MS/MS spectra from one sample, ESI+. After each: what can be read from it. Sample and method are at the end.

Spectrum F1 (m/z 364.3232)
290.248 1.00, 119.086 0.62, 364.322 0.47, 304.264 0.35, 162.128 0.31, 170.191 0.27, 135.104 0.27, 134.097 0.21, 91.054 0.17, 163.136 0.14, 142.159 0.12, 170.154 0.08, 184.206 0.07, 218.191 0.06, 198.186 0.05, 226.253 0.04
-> Ion formula C23H42NO2+; adduct and structure open. Eluted at 303 s.
Peaks:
- 91.054 C7H7+
- 119.086 C9H11+
- 134.097 C9H12N+
- 135.104 C9H13N+•
- 142.159 C9H20N+
- 162.128 C11H16N+
- 163.136 C11H17N+•
- 170.154 C10H20NO+
- 170.191 C11H24N+
- 184.206 C12H26N+
- 198.186 C12H24NO+
- 218.191 C15H24N+
- 226.253 C15H32N+
- 290.248 C19H32NO+ loss of C4H10O
- 304.264 C20H34NO+ loss of C3H8O
- 364.322 C23H42NO2+ precursor

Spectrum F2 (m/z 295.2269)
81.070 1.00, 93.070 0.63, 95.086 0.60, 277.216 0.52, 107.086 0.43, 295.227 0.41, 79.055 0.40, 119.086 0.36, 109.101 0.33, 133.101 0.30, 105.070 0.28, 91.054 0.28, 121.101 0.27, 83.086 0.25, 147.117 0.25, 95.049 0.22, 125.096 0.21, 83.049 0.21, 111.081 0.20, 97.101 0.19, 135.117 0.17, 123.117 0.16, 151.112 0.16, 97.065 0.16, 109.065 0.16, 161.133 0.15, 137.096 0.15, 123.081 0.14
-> Ion formula C18H31O3+; adduct and structure open. Eluted at 307 s.
Peaks:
- 79.055 C6H7+
- 81.070 C6H9+
- 83.049 C5H7O+
- 83.086 C6H11+
- 91.054 C7H7+
- 93.070 C7H9+
- 95.049 C6H7O+
- 95.086 C7H11+
- 97.065 C6H9O+
- 97.101 C7H13+
- 105.070 C8H9+
- 107.086 C8H11+
- 109.065 C7H9O+
- 109.101 C8H13+
- 111.081 C7H11O+
- 119.086 C9H11+
- 121.101 C9H13+
- 123.081 C8H11O+
- 123.117 C9H15+
- 125.096 C8H13O+
- 133.101 C10H13+
- 135.117 C10H15+
- 137.096 C9H13O+
- 147.117 C11H15+
- 151.112 C10H15O+
- 161.133 C12H17+
- 277.216 C18H29O2+ loss of H2O
- 295.227 C18H31O3+ precursor

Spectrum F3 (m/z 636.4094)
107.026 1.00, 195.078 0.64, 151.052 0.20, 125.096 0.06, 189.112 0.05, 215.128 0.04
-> No confident match or formula. Eluted at 308 s.

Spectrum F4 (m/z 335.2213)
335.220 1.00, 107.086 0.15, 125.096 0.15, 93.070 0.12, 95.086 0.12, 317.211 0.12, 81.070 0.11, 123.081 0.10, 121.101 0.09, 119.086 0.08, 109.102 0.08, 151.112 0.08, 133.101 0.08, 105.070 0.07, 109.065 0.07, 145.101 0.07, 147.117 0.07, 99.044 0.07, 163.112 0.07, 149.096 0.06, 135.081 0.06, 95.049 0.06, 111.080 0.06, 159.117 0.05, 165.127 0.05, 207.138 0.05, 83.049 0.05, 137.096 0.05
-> Unassigned. Eluted at 310 s.

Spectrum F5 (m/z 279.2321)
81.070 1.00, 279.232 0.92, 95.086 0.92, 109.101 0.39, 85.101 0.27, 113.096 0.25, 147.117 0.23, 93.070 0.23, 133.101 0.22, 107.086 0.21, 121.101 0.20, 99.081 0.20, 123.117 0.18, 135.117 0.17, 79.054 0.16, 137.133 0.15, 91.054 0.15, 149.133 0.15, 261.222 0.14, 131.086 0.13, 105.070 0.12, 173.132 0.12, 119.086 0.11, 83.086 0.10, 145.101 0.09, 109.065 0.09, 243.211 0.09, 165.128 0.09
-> Ion formula C18H31O2+; adduct and structure open. Eluted at 311 s.
Peaks:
- 79.054 C6H7+
- 81.070 C6H9+
- 83.086 C6H11+
- 85.101 C6H13+
- 91.054 C7H7+
- 93.070 C7H9+
- 95.086 C7H11+
- 99.081 C6H11O+
- 105.070 C8H9+
- 107.086 C8H11+
- 109.065 C7H9O+
- 109.101 C8H13+
- 113.096 C7H13O+
- 119.086 C9H11+
- 121.101 C9H13+
- 123.117 C9H15+
- 131.086 C10H11+
- 133.101 C10H13+
- 135.117 C10H15+
- 137.133 C10H17+
- 145.101 C11H13+
- 147.117 C11H15+
- 149.133 C11H17+
- 165.128 C11H17O+
- 243.211 C18H27+ loss of 2 H2O
- 261.222 C18H29O+ loss of H2O
- 279.232 C18H31O2+ precursor

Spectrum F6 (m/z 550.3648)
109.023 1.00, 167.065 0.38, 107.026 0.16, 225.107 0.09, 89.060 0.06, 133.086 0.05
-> Unknown. Eluted at 311 s.

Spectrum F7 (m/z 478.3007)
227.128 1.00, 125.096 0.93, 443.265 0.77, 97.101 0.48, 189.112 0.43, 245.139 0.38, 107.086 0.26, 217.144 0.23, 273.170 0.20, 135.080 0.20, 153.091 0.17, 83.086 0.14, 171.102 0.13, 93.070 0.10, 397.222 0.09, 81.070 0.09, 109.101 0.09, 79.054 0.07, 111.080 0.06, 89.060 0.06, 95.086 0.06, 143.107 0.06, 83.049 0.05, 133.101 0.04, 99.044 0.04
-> Likely formula C23H40O9 ([M+NH4]+, ion C23H44NO9+). Likely class: Glycerolipids. Eluted at 314 s.
Structure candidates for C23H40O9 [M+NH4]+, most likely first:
- 0.08 CCOC(=O)CCCCCCCC(=O)OCC(O)COC(=O)CCCCCCCC(=O)O (in silico)
- 0.06 CCOC(=O)CCCCCCCC(=O)OCC(CO)OC(=O)CCCCCCCC(=O)O (in silico)
- 0.03 CCOC(=O)CCCCCCCC(=O)OC(CO)COC(=O)CCCCCCCC(=O)O (in silico)
- 0.83 something else
Peaks:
- 79.054 C6H7+
- 81.070 C6H9+
- 83.049 C5H7O+
- 83.086 C6H11+
- 89.060 C4H9O2+
- 93.070 C7H9+
- 95.086 C7H11+
- 97.101 C7H13+
- 99.044 C5H7O2+
- 107.086 C8H11+
- 109.101 C8H13+
- 111.080 C7H11O+
- 125.096 C8H13O+
- 133.101 C10H13+
- 135.080 C9H11O+
- 143.107 C8H15O2+
- 153.091 C9H13O2+
- 171.102 C9H15O3+
- 189.112 C9H17O4+
- 217.144 C11H21O4+
- 227.128 C12H19O4+
- 245.139 C12H21O5+
- 273.170 C14H25O5+
- 397.222 C21H33O7+ loss of C2H11NO2
- 443.265 C23H39O8+ loss of H2O + NH3

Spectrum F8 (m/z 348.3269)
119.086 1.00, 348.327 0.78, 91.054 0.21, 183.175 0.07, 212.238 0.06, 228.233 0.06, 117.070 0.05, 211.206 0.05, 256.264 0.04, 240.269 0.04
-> Best ion formula, uncertain: C23H42NO+. Eluted at 316 s.
Peaks:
- 91.054 C7H7+
- 117.070 C9H9+
- 119.086 C9H11+
- 183.175 C12H23O+
- 211.206 C14H27O+
- 212.238 C14H30N+
- 228.233 C14H30NO+
- 240.269 C16H34N+
- 256.264 C16H34NO+ loss of C7H8
- 348.327 C23H42NO+ precursor

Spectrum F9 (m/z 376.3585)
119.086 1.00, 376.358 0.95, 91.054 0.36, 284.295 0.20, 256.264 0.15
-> Ion formula C25H46NO+; adduct and structure open. Eluted at 318 s.
Peaks:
- 91.054 C7H7+
- 119.086 C9H11+
- 256.264 C16H34NO+
- 284.295 C18H38NO+ loss of C7H8
- 376.358 C25H46NO+ precursor

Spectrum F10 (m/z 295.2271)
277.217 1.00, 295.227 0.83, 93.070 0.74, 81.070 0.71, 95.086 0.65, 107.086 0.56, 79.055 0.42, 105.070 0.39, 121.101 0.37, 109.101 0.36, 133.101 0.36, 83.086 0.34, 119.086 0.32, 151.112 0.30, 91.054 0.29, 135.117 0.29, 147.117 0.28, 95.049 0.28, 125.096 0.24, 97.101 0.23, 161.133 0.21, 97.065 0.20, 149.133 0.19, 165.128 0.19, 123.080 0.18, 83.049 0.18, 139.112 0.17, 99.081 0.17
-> Ion formula C18H31O3+; adduct and structure open. Eluted at 319 s.
Peaks:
- 79.055 C6H7+
- 81.070 C6H9+
- 83.049 C5H7O+
- 83.086 C6H11+
- 91.054 C7H7+
- 93.070 C7H9+
- 95.049 C6H7O+
- 95.086 C7H11+
- 97.065 C6H9O+
- 97.101 C7H13+
- 99.081 C6H11O+
- 105.070 C8H9+
- 107.086 C8H11+
- 109.101 C8H13+
- 119.086 C9H11+
- 121.101 C9H13+
- 123.080 C8H11O+
- 125.096 C8H13O+
- 133.101 C10H13+
- 135.117 C10H15+
- 139.112 C9H15O+
- 147.117 C11H15+
- 149.133 C11H17+
- 151.112 C10H15O+
- 161.133 C12H17+
- 165.128 C11H17O+
- 277.217 C18H29O2+ loss of H2O
- 295.227 C18H31O3+ precursor

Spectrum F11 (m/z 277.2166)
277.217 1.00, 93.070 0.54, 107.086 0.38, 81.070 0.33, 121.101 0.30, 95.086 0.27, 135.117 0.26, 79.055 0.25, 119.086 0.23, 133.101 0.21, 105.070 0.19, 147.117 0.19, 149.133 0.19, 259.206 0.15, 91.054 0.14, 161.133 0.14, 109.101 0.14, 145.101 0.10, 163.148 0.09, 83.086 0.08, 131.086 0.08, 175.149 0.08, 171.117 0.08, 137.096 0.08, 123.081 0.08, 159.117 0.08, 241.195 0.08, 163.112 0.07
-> Ion formula C18H29O2+; adduct and structure open. Eluted at 319 s.
Peaks:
- 79.055 C6H7+
- 81.070 C6H9+
- 83.086 C6H11+
- 91.054 C7H7+
- 93.070 C7H9+
- 95.086 C7H11+
- 105.070 C8H9+
- 107.086 C8H11+
- 109.101 C8H13+
- 119.086 C9H11+
- 121.101 C9H13+
- 123.081 C8H11O+
- 131.086 C10H11+
- 133.101 C10H13+
- 135.117 C10H15+
- 137.096 C9H13O+
- 145.101 C11H13+
- 147.117 C11H15+
- 149.133 C11H17+
- 159.117 C12H15+
- 161.133 C12H17+
- 163.112 C11H15O+
- 163.148 C12H19+
- 175.149 C13H19+
- 241.195 C18H25+ loss of 2 H2O
- 259.206 C18H27O+ loss of H2O
- 277.217 C18H29O2+ precursor

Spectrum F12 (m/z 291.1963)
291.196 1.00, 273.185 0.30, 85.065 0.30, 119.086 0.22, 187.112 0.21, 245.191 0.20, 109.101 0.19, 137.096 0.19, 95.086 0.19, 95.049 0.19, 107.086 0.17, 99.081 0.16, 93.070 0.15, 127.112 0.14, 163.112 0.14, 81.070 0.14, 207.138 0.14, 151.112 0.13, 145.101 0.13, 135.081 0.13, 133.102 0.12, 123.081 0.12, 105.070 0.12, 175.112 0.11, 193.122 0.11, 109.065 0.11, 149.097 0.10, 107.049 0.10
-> Ion formula C18H27O3+; adduct and structure open. Eluted at 320 s.
Peaks:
- 81.070 C6H9+
- 85.065 C5H9O+
- 93.070 C7H9+
- 95.049 C6H7O+
- 95.086 C7H11+
- 99.081 C6H11O+
- 105.070 C8H9+
- 107.049 C7H7O+
- 107.086 C8H11+
- 109.065 C7H9O+
- 109.101 C8H13+
- 119.086 C9H11+
- 123.081 C8H11O+
- 127.112 C8H15O+
- 133.102 C10H13+
- 135.081 C9H11O+
- 137.096 C9H13O+
- 145.101 C11H13+
- 149.097 C10H13O+
- 151.112 C10H15O+
- 163.112 C11H15O+
- 175.112 C12H15O+
- 187.112 C13H15O+
- 193.122 C12H17O2+ loss of C6H10O
- 207.138 C13H19O2+ loss of C5H8O
- 245.191 C17H25O+ loss of CH2O2
- 273.185 C18H25O2+ loss of H2O
- 291.196 C18H27O3+ precursor

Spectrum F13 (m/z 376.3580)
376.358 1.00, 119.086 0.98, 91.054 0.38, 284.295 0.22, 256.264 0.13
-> Ion formula C25H46NO+; adduct and structure open. Eluted at 323 s.
Peaks:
- 91.054 C7H7+
- 119.086 C9H11+
- 256.264 C16H34NO+
- 284.295 C18H38NO+ loss of C7H8
- 376.358 C25H46NO+ precursor

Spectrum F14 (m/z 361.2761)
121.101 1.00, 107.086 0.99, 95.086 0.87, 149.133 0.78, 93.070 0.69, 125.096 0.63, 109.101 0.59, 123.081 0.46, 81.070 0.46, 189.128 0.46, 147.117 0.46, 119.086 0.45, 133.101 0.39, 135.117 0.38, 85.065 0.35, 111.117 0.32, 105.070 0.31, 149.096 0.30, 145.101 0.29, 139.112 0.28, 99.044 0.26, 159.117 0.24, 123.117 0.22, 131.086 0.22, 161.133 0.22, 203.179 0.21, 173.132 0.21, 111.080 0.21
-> Ion formula C23H37O3+; adduct and structure open. Eluted at 324 s.
Peaks:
- 81.070 C6H9+
- 85.065 C5H9O+
- 93.070 C7H9+
- 95.086 C7H11+
- 99.044 C5H7O2+
- 105.070 C8H9+
- 107.086 C8H11+
- 109.101 C8H13+
- 111.080 C7H11O+
- 111.117 C8H15+
- 119.086 C9H11+
- 121.101 C9H13+
- 123.081 C8H11O+
- 123.117 C9H15+
- 125.096 C8H13O+
- 131.086 C10H11+
- 133.101 C10H13+
- 135.117 C10H15+
- 139.112 C9H15O+
- 145.101 C11H13+
- 147.117 C11H15+
- 149.096 C10H13O+
- 149.133 C11H17+
- 159.117 C12H15+
- 161.133 C12H17+
- 173.132 C13H17+
- 189.128 C13H17O+
- 203.179 C15H23+

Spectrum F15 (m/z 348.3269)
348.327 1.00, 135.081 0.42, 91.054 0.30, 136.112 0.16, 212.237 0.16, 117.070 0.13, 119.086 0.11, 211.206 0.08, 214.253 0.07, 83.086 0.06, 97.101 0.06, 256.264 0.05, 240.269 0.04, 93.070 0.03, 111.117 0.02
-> Ion formula C23H42NO+; adduct and structure open. Likely class: Benzene and substituted derivatives. Eluted at 324 s.
Peaks:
- 83.086 C6H11+
- 91.054 C7H7+
- 93.070 C7H9+
- 97.101 C7H13+
- 111.117 C8H15+
- 117.070 C9H9+
- 119.086 C9H11+
- 135.081 C9H11O+
- 136.112 C9H14N+
- 211.206 C14H27O+
- 212.237 C14H30N+
- 214.253 C14H32N+
- 240.269 C16H34N+
- 256.264 C16H34NO+ loss of C7H8
- 348.327 C23H42NO+ precursor

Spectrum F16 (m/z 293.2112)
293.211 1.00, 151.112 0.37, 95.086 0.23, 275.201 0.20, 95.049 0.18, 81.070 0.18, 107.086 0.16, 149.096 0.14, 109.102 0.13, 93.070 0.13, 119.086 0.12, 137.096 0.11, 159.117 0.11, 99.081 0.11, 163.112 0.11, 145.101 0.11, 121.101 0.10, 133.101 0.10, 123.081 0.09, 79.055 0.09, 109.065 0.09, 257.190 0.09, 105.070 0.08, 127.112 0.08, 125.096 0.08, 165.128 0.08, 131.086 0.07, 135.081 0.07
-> Ion formula C18H29O3+; adduct and structure open. Eluted at 326 s.
Peaks:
- 79.055 C6H7+
- 81.070 C6H9+
- 93.070 C7H9+
- 95.049 C6H7O+
- 95.086 C7H11+
- 99.081 C6H11O+
- 105.070 C8H9+
- 107.086 C8H11+
- 109.065 C7H9O+
- 109.102 C8H13+
- 119.086 C9H11+
- 121.101 C9H13+
- 123.081 C8H11O+
- 125.096 C8H13O+
- 127.112 C8H15O+
- 131.086 C10H11+
- 133.101 C10H13+
- 135.081 C9H11O+
- 137.096 C9H13O+
- 145.101 C11H13+
- 149.096 C10H13O+
- 151.112 C10H15O+
- 159.117 C12H15+
- 163.112 C11H15O+
- 165.128 C11H17O+
- 257.190 C18H25O+ loss of 2 H2O
- 275.201 C18H27O2+ loss of H2O
- 293.211 C18H29O3+ precursor

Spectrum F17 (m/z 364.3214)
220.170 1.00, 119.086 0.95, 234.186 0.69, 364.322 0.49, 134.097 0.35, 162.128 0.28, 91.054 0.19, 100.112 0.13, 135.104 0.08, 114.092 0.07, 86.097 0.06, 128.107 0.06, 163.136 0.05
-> Ion formula C23H42NO2+; adduct and structure open. Eluted at 326 s.
Peaks:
- 86.097 C5H12N+
- 91.054 C7H7+
- 100.112 C6H14N+
- 114.092 C6H12NO+
- 119.086 C9H11+
- 128.107 C7H14NO+
- 134.097 C9H12N+
- 162.128 C11H16N+
- 220.170 C14H22NO+
- 234.186 C15H24NO+
- 364.322 C23H42NO2+ precursor

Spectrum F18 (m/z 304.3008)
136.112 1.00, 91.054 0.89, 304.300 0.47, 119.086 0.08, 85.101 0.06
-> Ion formula C21H38N+; adduct and structure open. Likely class: Benzene and substituted derivatives. Eluted at 327 s.
Peaks:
- 85.101 C6H13+
- 91.054 C7H7+
- 119.086 C9H11+
- 136.112 C9H14N+
- 304.300 C21H38N+ precursor

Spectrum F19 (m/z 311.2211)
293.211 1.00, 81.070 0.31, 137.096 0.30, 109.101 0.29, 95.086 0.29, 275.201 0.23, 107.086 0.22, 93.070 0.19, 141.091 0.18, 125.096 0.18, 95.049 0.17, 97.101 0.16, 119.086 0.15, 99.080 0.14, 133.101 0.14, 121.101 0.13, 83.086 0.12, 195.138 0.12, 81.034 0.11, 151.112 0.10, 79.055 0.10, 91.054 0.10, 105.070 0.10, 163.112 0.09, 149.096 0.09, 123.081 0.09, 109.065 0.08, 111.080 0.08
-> Ion formula C18H31O4+; adduct and structure open. Eluted at 328 s.
Peaks:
- 79.055 C6H7+
- 81.034 C5H5O+
- 81.070 C6H9+
- 83.086 C6H11+
- 91.054 C7H7+
- 93.070 C7H9+
- 95.049 C6H7O+
- 95.086 C7H11+
- 97.101 C7H13+
- 99.080 C6H11O+
- 105.070 C8H9+
- 107.086 C8H11+
- 109.065 C7H9O+
- 109.101 C8H13+
- 111.080 C7H11O+
- 119.086 C9H11+
- 121.101 C9H13+
- 123.081 C8H11O+
- 125.096 C8H13O+
- 133.101 C10H13+
- 137.096 C9H13O+
- 141.091 C8H13O2+
- 149.096 C10H13O+
- 151.112 C10H15O+
- 163.112 C11H15O+
- 195.138 C12H19O2+
- 275.201 C18H27O2+ loss of 2 H2O
- 293.211 C18H29O3+ loss of H2O

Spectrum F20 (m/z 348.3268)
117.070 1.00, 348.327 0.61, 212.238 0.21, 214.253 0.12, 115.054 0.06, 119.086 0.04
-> Ion formula C23H42NO+; adduct and structure open. Eluted at 330 s.
Peaks:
- 115.054 C9H7+
- 117.070 C9H9+
- 119.086 C9H11+
- 212.238 C14H30N+
- 214.253 C14H32N+
- 348.327 C23H42NO+ precursor

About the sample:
Source given for the study: Homo sapiens
Instrument: Q Exactive
Material: surface swab
Extract: ethanol
Setting: house
Dataset: Homechem LCMS data
MassIVE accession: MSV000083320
